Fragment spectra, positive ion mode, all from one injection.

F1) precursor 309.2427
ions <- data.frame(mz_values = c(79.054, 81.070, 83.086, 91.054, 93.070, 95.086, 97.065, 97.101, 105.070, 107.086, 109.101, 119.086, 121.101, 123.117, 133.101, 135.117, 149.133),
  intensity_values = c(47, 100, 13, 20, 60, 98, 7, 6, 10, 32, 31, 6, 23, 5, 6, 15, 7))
Ion formula C19H33O3+; adduct and structure open. RT = 512 s.
Peak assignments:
  m/z 79.054 C6H7+
  m/z 81.070 C6H9+
  m/z 83.086 C6H11+
  m/z 91.054 C7H7+
  m/z 93.070 C7H9+
  m/z 95.086 C7H11+
  m/z 97.065 C6H9O+
  m/z 97.101 C7H13+
  m/z 105.070 C8H9+
  m/z 107.086 C8H11+
  m/z 109.101 C8H13+
  m/z 119.086 C9H11+
  m/z 123.117 C9H15+
  m/z 133.101 C10H13+
  m/z 135.117 C10H15+
  m/z 149.133 C11H17+

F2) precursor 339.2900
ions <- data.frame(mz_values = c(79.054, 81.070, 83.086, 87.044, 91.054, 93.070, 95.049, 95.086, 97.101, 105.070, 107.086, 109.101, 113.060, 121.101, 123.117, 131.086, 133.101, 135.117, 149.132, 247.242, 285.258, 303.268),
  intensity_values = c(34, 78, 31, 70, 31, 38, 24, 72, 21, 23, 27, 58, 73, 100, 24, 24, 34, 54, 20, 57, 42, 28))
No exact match. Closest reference: MG 18:3 ([M+H]+ 353.2686), shifted by -13.9793 (+H2 -O). So [M+H]+ of C21H38O3. The link is tentative. RT = 512 s.
Peak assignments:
  m/z 79.054 C6H7+
  m/z 81.070 C6H9+
  m/z 83.086 C6H11+
  m/z 91.054 C7H7+
  m/z 93.070 C7H9+
  m/z 95.086 C7H11+
  m/z 97.101 C7H13+
  m/z 105.070 C8H9+
  m/z 107.086 C8H11+
  m/z 109.101 C8H13+
  m/z 123.117 C9H15+
  m/z 131.086 C10H11+
  m/z 133.101 C10H13+
  m/z 135.117 C10H15+
  m/z 149.132 C11H17+
  m/z 247.242 C18H31+ (loss of C3H8O3)

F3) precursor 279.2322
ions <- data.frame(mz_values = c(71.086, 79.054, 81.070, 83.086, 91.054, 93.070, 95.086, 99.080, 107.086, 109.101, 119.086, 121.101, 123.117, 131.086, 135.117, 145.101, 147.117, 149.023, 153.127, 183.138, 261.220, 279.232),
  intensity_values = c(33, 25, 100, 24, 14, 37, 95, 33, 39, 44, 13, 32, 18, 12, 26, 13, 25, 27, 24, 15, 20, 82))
Ion formula C18H31O2+; adduct and structure open. RT = 512 s.
Peak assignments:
  m/z 71.086 C5H11+
  m/z 79.054 C6H7+
  m/z 81.070 C6H9+
  m/z 83.086 C6H11+
  m/z 91.054 C7H7+
  m/z 93.070 C7H9+
  m/z 95.086 C7H11+
  m/z 99.080 C6H11O+
  m/z 107.086 C8H11+
  m/z 109.101 C8H13+
  m/z 119.086 C9H11+
  m/z 123.117 C9H15+
  m/z 131.086 C10H11+
  m/z 135.117 C10H15+
  m/z 145.101 C11H13+
  m/z 147.117 C11H15+
  m/z 153.127 C10H17O+
  m/z 183.138 C11H19O2+ (loss of C7H12)
  m/z 279.232 C18H31O2+ (precursor)

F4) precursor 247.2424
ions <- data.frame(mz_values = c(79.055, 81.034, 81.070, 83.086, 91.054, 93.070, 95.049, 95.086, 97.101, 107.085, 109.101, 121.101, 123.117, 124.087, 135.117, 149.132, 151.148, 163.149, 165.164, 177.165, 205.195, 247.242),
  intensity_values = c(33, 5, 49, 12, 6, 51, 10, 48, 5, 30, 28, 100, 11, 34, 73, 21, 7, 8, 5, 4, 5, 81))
Ion formula C18H31+; adduct and structure open. RT = 513 s.
Peak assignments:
  m/z 79.055 C6H7+
  m/z 81.070 C6H9+
  m/z 83.086 C6H11+
  m/z 91.054 C7H7+
  m/z 93.070 C7H9+
  m/z 95.086 C7H11+
  m/z 97.101 C7H13+
  m/z 107.085 C8H11+
  m/z 109.101 C8H13+
  m/z 123.117 C9H15+
  m/z 135.117 C10H15+
  m/z 149.132 C11H17+ (loss of C7H14)
  m/z 151.148 C11H19+ (loss of C7H12)
  m/z 163.149 C12H19+ (loss of C6H12)
  m/z 165.164 C12H21+ (loss of C6H10)
  m/z 177.165 C13H21+ (loss of C5H10)
  m/z 205.195 C15H25+ (loss of C3H6)
  m/z 247.242 C18H31+ (precursor)

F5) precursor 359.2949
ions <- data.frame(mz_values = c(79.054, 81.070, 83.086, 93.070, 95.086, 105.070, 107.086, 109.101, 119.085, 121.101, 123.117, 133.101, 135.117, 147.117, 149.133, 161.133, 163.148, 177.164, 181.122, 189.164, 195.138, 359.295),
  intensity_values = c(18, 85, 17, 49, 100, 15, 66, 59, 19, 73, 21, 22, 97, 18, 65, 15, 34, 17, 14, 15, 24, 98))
Putatively Lithocholic acid (C24H40O3, [M+H-H2O]+): CC(CCC(=O)O)C1CCC2C3CCC4CC(O)CCC4(C)C3CCC12C. RT = 515 s.
Peak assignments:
  m/z 79.054 C6H7+
  m/z 81.070 C6H9+
  m/z 83.086 C6H11+
  m/z 93.070 C7H9+
  m/z 95.086 C7H11+
  m/z 105.070 C8H9+
  m/z 107.086 C8H11+
  m/z 109.101 C8H13+
  m/z 119.085 C9H11+
  m/z 123.117 C9H15+
  m/z 133.101 C10H13+
  m/z 135.117 C10H15+
  m/z 147.117 C11H15+
  m/z 149.133 C11H17+
  m/z 161.133 C12H17+
  m/z 163.148 C12H19+
  m/z 177.164 C13H21+
  m/z 181.122 C11H17O2+
  m/z 189.164 C14H21+
  m/z 195.138 C12H19O2+
  m/z 359.295 C24H39O2+ (precursor)

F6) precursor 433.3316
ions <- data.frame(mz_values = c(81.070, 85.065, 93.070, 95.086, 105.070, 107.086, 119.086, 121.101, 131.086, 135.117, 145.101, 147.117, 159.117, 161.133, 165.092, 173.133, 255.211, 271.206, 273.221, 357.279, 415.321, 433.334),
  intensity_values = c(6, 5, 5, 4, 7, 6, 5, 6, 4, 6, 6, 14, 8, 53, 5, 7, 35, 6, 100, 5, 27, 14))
Ion formula C27H45O4+; adduct and structure open. RT = 515 s.
Peak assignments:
  m/z 81.070 C6H9+
  m/z 85.065 C5H9O+
  m/z 93.070 C7H9+
  m/z 95.086 C7H11+
  m/z 105.070 C8H9+
  m/z 107.086 C8H11+
  m/z 119.086 C9H11+
  m/z 131.086 C10H11+
  m/z 135.117 C10H15+
  m/z 145.101 C11H13+
  m/z 147.117 C11H15+
  m/z 159.117 C12H15+
  m/z 161.133 C12H17+
  m/z 165.092 C10H13O2+
  m/z 173.133 C13H17+
  m/z 255.211 C19H27+
  m/z 271.206 C19H27O+
  m/z 273.221 C19H29O+
  m/z 357.279 C24H37O2+ (loss of C3H8O2)
  m/z 415.321 C27H43O3+ (loss of H2O)
  m/z 433.334 C27H45O4+ (precursor)

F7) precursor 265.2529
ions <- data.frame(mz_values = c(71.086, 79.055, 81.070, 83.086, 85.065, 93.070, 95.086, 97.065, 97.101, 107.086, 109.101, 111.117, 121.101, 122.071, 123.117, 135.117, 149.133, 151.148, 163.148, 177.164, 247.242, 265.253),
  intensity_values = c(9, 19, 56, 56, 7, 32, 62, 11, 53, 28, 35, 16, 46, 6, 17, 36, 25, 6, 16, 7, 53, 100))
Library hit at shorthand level: FA 18:1 | C18H34O2 | [M+H-H2O]+. RT = 516 s.
Peak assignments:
  m/z 71.086 C5H11+
  m/z 79.055 C6H7+
  m/z 81.070 C6H9+
  m/z 83.086 C6H11+
  m/z 85.065 C5H9O+
  m/z 93.070 C7H9+
  m/z 95.086 C7H11+
  m/z 97.065 C6H9O+
  m/z 97.101 C7H13+
  m/z 107.086 C8H11+
  m/z 109.101 C8H13+
  m/z 111.117 C8H15+
  m/z 123.117 C9H15+
  m/z 135.117 C10H15+
  m/z 149.133 C11H17+
  m/z 151.148 C11H19+
  m/z 163.148 C12H19+
  m/z 177.164 C13H21+ (loss of C5H12O)
  m/z 247.242 C18H31+ (loss of H2O)
  m/z 265.253 C18H33O+ (precursor)

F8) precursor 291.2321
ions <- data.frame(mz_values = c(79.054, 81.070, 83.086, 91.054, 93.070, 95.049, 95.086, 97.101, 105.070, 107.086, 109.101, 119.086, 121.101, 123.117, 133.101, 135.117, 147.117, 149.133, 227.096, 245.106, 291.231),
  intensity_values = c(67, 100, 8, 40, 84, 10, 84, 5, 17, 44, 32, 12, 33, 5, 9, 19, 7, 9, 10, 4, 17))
Ion formula C19H31O2+; adduct and structure open. Likely class: Fatty Acyls. RT = 516 s.
Peak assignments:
  m/z 79.054 C6H7+
  m/z 81.070 C6H9+
  m/z 83.086 C6H11+
  m/z 91.054 C7H7+
  m/z 93.070 C7H9+
  m/z 95.049 C6H7O+
  m/z 95.086 C7H11+
  m/z 97.101 C7H13+
  m/z 105.070 C8H9+
  m/z 107.086 C8H11+
  m/z 109.101 C8H13+
  m/z 119.086 C9H11+
  m/z 123.117 C9H15+
  m/z 133.101 C10H13+
  m/z 135.117 C10H15+
  m/z 147.117 C11H15+
  m/z 149.133 C11H17+
  m/z 291.231 C19H31O2+ (precursor)

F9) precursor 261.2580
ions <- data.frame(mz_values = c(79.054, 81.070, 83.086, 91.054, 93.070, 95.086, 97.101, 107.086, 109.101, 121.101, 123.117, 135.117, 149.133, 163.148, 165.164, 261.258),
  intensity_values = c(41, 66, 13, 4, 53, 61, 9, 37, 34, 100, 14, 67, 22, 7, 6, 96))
Ion formula C19H33+; adduct and structure open. RT = 517 s.
Peak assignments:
  m/z 79.054 C6H7+
  m/z 81.070 C6H9+
  m/z 83.086 C6H11+
  m/z 91.054 C7H7+
  m/z 93.070 C7H9+
  m/z 95.086 C7H11+
  m/z 97.101 C7H13+
  m/z 107.086 C8H11+
  m/z 109.101 C8H13+
  m/z 123.117 C9H15+
  m/z 135.117 C10H15+
  m/z 149.133 C11H17+
  m/z 163.148 C12H19+ (loss of C7H14)
  m/z 165.164 C12H21+ (loss of C7H12)
  m/z 261.258 C19H33+ (precursor)

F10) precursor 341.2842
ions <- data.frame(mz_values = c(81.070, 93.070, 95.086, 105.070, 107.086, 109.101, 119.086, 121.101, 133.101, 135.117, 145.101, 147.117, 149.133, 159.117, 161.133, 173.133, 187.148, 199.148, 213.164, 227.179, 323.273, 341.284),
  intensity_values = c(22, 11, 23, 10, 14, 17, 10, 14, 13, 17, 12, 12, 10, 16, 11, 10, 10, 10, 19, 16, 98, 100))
Ion formula C24H37O+; adduct and structure open. Likely class: Steroids and steroid derivatives. RT = 517 s.
Ranked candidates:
  CC(CCC=O)C1CCC2C3CCC4CC(O)CCC4(C)C3=CCC12C as [M+H-H2O]+ (4%)
  CC(=O)CCCC1CCC2C3CC=C4CC(O)CCC4(C)C3CCC12C as [M+H-H2O]+ (3%)
  Lithocholic acid, CC(CCC(=O)O)C1CCC2C3CCC4CC(O)CCC4(C)C3CCC12C as [M+H-2H2O]+ (3%)
  other (90%)
Peak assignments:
  m/z 81.070 C6H9+
  m/z 93.070 C7H9+
  m/z 95.086 C7H11+
  m/z 105.070 C8H9+
  m/z 107.086 C8H11+
  m/z 109.101 C8H13+
  m/z 119.086 C9H11+
  m/z 133.101 C10H13+
  m/z 135.117 C10H15+
  m/z 145.101 C11H13+
  m/z 147.117 C11H15+
  m/z 149.133 C11H17+
  m/z 159.117 C12H15+
  m/z 161.133 C12H17+
  m/z 173.133 C13H17+
  m/z 187.148 C14H19+
  m/z 199.148 C15H19+
  m/z 213.164 C16H21+
  m/z 227.179 C17H23+
  m/z 323.273 C24H35+ (loss of H2O)
  m/z 341.284 C24H37O+ (precursor)

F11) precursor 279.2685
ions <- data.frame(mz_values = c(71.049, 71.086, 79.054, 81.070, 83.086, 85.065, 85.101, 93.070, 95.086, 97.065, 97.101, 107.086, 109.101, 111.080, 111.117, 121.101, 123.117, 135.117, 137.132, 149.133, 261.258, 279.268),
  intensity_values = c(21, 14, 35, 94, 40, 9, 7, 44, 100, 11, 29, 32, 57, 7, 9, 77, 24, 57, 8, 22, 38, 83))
Ion formula C19H35O+; adduct and structure open. RT = 519 s.
Peak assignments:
  m/z 71.049 C4H7O+
  m/z 71.086 C5H11+
  m/z 79.054 C6H7+
  m/z 81.070 C6H9+
  m/z 83.086 C6H11+
  m/z 85.065 C5H9O+
  m/z 85.101 C6H13+
  m/z 93.070 C7H9+
  m/z 95.086 C7H11+
  m/z 97.065 C6H9O+
  m/z 97.101 C7H13+
  m/z 107.086 C8H11+
  m/z 109.101 C8H13+
  m/z 111.080 C7H11O+
  m/z 111.117 C8H15+
  m/z 123.117 C9H15+
  m/z 135.117 C10H15+
  m/z 137.132 C10H17+
  m/z 149.133 C11H17+
  m/z 261.258 C19H33+ (loss of H2O)
  m/z 279.268 C19H35O+ (precursor)

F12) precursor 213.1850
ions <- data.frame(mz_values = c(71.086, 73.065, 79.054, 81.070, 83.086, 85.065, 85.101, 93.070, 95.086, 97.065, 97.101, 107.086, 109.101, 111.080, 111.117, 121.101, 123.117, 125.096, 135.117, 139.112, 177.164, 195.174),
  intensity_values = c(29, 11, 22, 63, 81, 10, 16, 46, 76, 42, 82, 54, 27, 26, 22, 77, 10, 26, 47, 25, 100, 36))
Formula C13H24O2, ion [M+H]+. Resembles delta-Tridecalactone (CCCCCCCCC1CCCC(=O)O1) but not peak for peak; possibly an isomer. RT = 520 s.
Peak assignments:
  m/z 81.070 C6H9+
  m/z 83.086 C6H11+
  m/z 85.101 C6H13+
  m/z 93.070 C7H9+
  m/z 95.086 C7H11+
  m/z 97.101 C7H13+
  m/z 107.086 C8H11+
  m/z 109.101 C8H13+
  m/z 111.117 C8H15+
  m/z 123.117 C9H15+ (loss of C4H10O2)
  m/z 125.096 C8H13O+ (loss of C5H12O)
  m/z 135.117 C10H15+ (loss of C3H10O2)
  m/z 139.112 C9H15O+ (loss of C4H10O)
  m/z 177.164 C13H21+ (loss of 2 H2O)
  m/z 195.174 C13H23O+ (loss of H2O)

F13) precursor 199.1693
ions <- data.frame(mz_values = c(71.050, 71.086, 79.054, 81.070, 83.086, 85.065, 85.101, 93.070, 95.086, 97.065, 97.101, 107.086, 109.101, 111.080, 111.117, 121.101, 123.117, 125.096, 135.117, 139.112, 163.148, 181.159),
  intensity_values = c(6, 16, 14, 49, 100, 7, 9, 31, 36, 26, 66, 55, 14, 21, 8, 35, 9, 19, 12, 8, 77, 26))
[M+H]+ of C12H22O2: 5-Dodecanolide, CCCCCCCC1CCCC(=O)O1, or an isomer much like it. RT = 520 s.
Ranked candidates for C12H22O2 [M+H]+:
  5-Dodecanolide, CCCCCCCC1CCCC(=O)O1 (34%)
  gamma-Dodecalactone, CCCCCCCCC1CCC(=O)O1 (5%)
  7-Hexyloxepan-2-one, CCCCCCC1CCCCC(=O)O1 (5%)
  other (56%)
Peak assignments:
  m/z 71.050 C4H7O+
  m/z 71.086 C5H11+
  m/z 79.054 C6H7+
  m/z 81.070 C6H9+
  m/z 83.086 C6H11+
  m/z 85.065 C5H9O+
  m/z 85.101 C6H13+
  m/z 93.070 C7H9+
  m/z 95.086 C7H11+
  m/z 97.065 C6H9O+
  m/z 97.101 C7H13+
  m/z 107.086 C8H11+ (loss of C4H12O2)
  m/z 109.101 C8H13+ (loss of C4H10O2)
  m/z 111.080 C7H11O+ (loss of C5H12O)
  m/z 111.117 C8H15+ (loss of C4H8O2)
  m/z 123.117 C9H15+ (loss of C3H8O2)
  m/z 125.096 C8H13O+ (loss of C4H10O)
  m/z 135.117 C10H15+ (loss of C2H8O2)
  m/z 139.112 C9H15O+ (loss of C3H8O)
  m/z 163.148 C12H19+ (loss of 2 H2O)
  m/z 181.159 C12H21O+ (loss of H2O)

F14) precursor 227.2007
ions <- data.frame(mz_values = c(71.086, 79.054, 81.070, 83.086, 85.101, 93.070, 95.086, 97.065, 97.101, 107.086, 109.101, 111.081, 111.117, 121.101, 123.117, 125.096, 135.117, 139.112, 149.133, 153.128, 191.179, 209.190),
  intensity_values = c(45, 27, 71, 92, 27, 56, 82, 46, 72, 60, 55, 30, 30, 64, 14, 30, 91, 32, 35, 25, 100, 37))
Ion C14H27O2+, likely [M+H]+ of C14H26O2; structure open. RT = 520 s.
Ranked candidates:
  delta-Tetradecalactone, CCCCCCCCCC1CCCC(=O)O1 as [M+H]+ (13%)
  gamma-Tetradecalactone, CCCCCCCCCCC1CCC(=O)O1 as [M+H]+ (7%)
  hydroxytetradecanoate, CCCCCCCCCCCC(O)CC(=O)O as [M+H-H2O]+ (6%)
  other (74%)
Peak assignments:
  m/z 71.086 C5H11+
  m/z 79.054 C6H7+
  m/z 81.070 C6H9+
  m/z 83.086 C6H11+
  m/z 85.101 C6H13+
  m/z 93.070 C7H9+
  m/z 95.086 C7H11+
  m/z 97.065 C6H9O+
  m/z 97.101 C7H13+
  m/z 107.086 C8H11+
  m/z 109.101 C8H13+
  m/z 111.081 C7H11O+
  m/z 111.117 C8H15+
  m/z 123.117 C9H15+
  m/z 125.096 C8H13O+
  m/z 139.112 C9H15O+ (loss of C5H12O)
  m/z 149.133 C11H17+ (loss of C3H10O2)
  m/z 153.128 C10H17O+ (loss of C4H10O)
  m/z 191.179 C14H23+ (loss of 2 H2O)
  m/z 209.190 C14H25O+ (loss of H2O)

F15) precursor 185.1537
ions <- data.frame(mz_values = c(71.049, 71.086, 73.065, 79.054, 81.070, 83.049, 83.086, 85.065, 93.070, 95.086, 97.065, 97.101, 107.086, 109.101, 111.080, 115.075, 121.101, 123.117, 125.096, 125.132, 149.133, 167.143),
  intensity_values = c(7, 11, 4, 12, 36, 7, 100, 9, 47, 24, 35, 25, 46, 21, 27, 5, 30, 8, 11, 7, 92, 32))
Putatively delta-Undecalactone (C11H20O2, [M+H]+): CCCCCCC1CCCC(=O)O1 Alternative with the same formula: gamma-Undecalactone (CCCCCCCC1CCC(=O)O1). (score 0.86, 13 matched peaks). RT = 520 s.
Peak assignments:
  m/z 81.070 C6H9+
  m/z 83.086 C6H11+
  m/z 93.070 C7H9+ (loss of C4H12O2)
  m/z 95.086 C7H11+ (loss of C4H10O2)
  m/z 97.065 C6H9O+ (loss of C5H12O)
  m/z 107.086 C8H11+ (loss of C3H10O2)
  m/z 109.101 C8H13+ (loss of C3H8O2)
  m/z 111.080 C7H11O+ (loss of C4H10O)
  m/z 123.117 C9H15+ (loss of C2H6O2)
  m/z 125.096 C8H13O+ (loss of C3H8O)
  m/z 149.133 C11H17+ (loss of 2 H2O)
  m/z 167.143 C11H19O+ (loss of H2O)

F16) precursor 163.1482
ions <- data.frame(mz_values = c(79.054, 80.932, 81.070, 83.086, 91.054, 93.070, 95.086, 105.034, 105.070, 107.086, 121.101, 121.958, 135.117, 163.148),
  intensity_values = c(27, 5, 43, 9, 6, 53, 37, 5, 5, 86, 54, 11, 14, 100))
Ion formula C12H19+; adduct and structure open. Possibly formed in the source. RT = 522 s.
Peak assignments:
  m/z 79.054 C6H7+ (loss of C6H12)
  m/z 81.070 C6H9+ (loss of C6H10)
  m/z 83.086 C6H11+ (loss of C6H8)
  m/z 91.054 C7H7+ (loss of C5H12)
  m/z 93.070 C7H9+ (loss of C5H10)
  m/z 95.086 C7H11+ (loss of C5H8)
  m/z 105.070 C8H9+ (loss of C4H10)
  m/z 107.086 C8H11+ (loss of C4H8)
  m/z 135.117 C10H15+ (loss of C2H4)
  m/z 163.148 C12H19+ (precursor)

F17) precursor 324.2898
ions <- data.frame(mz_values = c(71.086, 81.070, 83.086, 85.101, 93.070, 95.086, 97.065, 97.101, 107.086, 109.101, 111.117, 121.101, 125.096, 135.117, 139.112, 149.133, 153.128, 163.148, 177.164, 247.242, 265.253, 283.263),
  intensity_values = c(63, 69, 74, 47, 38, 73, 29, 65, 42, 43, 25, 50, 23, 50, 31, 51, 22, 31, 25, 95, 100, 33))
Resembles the [M+H]+ spectrum of FA 18:1 amide (m/z 282.2791); the precursor differs by +C2H2O. That gives C20H37NO2 ([M+H]+). The link is tentative. RT = 522 s.
Peak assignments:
  m/z 71.086 C5H11+
  m/z 81.070 C6H9+
  m/z 83.086 C6H11+
  m/z 85.101 C6H13+
  m/z 93.070 C7H9+
  m/z 95.086 C7H11+
  m/z 97.065 C6H9O+
  m/z 97.101 C7H13+
  m/z 107.086 C8H11+
  m/z 109.101 C8H13+
  m/z 111.117 C8H15+
  m/z 125.096 C8H13O+
  m/z 135.117 C10H15+
  m/z 139.112 C9H15O+
  m/z 149.133 C11H17+
  m/z 153.128 C10H17O+
  m/z 163.148 C12H19+
  m/z 177.164 C13H21+
  m/z 247.242 C18H31+ (loss of C2H7NO2)
  m/z 265.253 C18H33O+ (loss of C2H5NO)

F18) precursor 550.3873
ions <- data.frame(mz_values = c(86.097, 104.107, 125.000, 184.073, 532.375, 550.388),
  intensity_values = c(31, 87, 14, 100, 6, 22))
lysophosphatidylcholine; LPC 20:1; C28H56NO7P; [M+H]+. RT = 525 s.
Peak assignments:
  m/z 86.097 C5H12N+
  m/z 104.107 C5H14NO+
  m/z 125.000 C2H6O4P+
  m/z 184.073 C5H15NO4P+
  m/z 532.375 C28H55NO6P+ (loss of H2O)
  m/z 550.388 C28H57NO7P+ (precursor)

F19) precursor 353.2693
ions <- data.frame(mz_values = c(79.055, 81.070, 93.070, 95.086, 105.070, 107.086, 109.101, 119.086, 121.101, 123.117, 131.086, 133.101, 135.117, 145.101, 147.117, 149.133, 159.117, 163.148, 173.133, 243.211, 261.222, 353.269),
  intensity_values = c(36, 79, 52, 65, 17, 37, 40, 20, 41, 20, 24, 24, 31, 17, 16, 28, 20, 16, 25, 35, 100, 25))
Lipid MG 18:3 (C21H36O4, [M+H]+); chains and positions are not fixed. RT = 525 s.
Peak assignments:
  m/z 79.055 C6H7+
  m/z 81.070 C6H9+
  m/z 93.070 C7H9+
  m/z 95.086 C7H11+
  m/z 105.070 C8H9+
  m/z 107.086 C8H11+
  m/z 109.101 C8H13+
  m/z 119.086 C9H11+
  m/z 123.117 C9H15+
  m/z 131.086 C10H11+
  m/z 133.101 C10H13+
  m/z 135.117 C10H15+
  m/z 145.101 C11H13+
  m/z 147.117 C11H15+
  m/z 149.133 C11H17+
  m/z 159.117 C12H15+
  m/z 163.148 C12H19+
  m/z 173.133 C13H17+
  m/z 243.211 C18H27+
  m/z 261.222 C18H29O+ (loss of C3H8O3)
  m/z 353.269 C21H37O4+ (precursor)

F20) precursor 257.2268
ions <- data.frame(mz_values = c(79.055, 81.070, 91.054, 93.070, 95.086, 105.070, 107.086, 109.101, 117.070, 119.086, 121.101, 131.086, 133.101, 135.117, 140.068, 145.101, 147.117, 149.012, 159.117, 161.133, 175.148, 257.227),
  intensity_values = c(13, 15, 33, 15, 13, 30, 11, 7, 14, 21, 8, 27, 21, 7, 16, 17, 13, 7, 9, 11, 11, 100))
Ion formula C19H29+; adduct and structure open. RT = 526 s.
Peak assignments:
  m/z 79.055 C6H7+
  m/z 81.070 C6H9+
  m/z 91.054 C7H7+
  m/z 93.070 C7H9+
  m/z 95.086 C7H11+
  m/z 105.070 C8H9+
  m/z 107.086 C8H11+
  m/z 109.101 C8H13+
  m/z 117.070 C9H9+
  m/z 119.086 C9H11+
  m/z 131.086 C10H11+
  m/z 133.101 C10H13+
  m/z 135.117 C10H15+
  m/z 145.101 C11H13+
  m/z 147.117 C11H15+
  m/z 159.117 C12H15+ (loss of C7H14)
  m/z 161.133 C12H17+ (loss of C7H12)
  m/z 175.148 C13H19+ (loss of C6H10)
  m/z 257.227 C19H29+ (precursor)

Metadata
Organisms in the study include: Homo sapiens, Solanum lycopersicum
Instrument: Q Exactive
Preparation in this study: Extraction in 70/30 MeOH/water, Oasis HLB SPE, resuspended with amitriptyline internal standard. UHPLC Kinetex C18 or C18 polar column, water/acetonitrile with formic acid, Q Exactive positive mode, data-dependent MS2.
Study design: Benchmark dataset of mixtures of four extracts (human serum reference material, two human fecal samples, tomato seedling) combined at defined ratios. Runs were acquired on a Q Exactive under three chromatographic conditions to test ordination methods on gradients of sample proportions.
Run details: group: mixture percent fecal 1_fecal 2_tomato_serum: 50_0_50_0; method: C18-polar chromatography, positive mode, Q Exactive; extract: 70/30 methanol/water, SPE; material: mixture of extracts
Project: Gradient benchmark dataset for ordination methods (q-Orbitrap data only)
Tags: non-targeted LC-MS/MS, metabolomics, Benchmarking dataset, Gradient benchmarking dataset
